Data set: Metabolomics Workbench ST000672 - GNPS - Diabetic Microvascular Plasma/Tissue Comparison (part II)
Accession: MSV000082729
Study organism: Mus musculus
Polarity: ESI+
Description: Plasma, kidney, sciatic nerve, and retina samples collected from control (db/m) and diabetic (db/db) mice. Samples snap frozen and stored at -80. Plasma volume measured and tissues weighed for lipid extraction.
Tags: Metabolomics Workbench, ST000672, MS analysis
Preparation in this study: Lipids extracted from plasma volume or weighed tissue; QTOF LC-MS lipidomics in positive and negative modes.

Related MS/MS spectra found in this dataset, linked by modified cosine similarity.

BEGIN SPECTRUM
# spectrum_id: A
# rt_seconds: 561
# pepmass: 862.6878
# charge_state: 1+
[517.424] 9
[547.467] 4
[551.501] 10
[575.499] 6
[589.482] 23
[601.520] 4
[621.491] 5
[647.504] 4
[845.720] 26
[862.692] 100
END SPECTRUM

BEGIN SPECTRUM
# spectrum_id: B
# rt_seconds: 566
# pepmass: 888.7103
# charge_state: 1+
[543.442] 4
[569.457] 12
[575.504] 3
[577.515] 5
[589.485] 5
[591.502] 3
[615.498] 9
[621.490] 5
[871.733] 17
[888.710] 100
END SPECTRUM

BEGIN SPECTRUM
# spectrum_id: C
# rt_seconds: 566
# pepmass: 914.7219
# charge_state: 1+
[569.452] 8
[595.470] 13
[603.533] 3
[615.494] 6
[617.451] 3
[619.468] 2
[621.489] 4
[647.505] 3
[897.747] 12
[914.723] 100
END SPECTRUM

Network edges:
A to B: +26.023, +C2H2
B to C: +26.012, +C2H2

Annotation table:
A: Main product ions: 621.491 C41H65O4+, 589.482 C37H65O5+, 551.501 C35H67O4+, 517.424 C33H57O4+. [M+NH4]+ of TG 52:9, C55H88O6 (rule-based lipid annotation). Only the total of carbons and double bonds is known.
B: Fragments: 621.490 C41H65O4+, 615.498 C39H67O5+, 589.485 C37H65O5+, 575.504 C37H67O4+, 569.457 C37H61O4+, 543.442 C35H59O4+. Lipid: TG 54:10 (C57H90O6, [M+NH4]+).
C: Lipid: TG 56:11 (C59H92O6, [M+NH4]+).
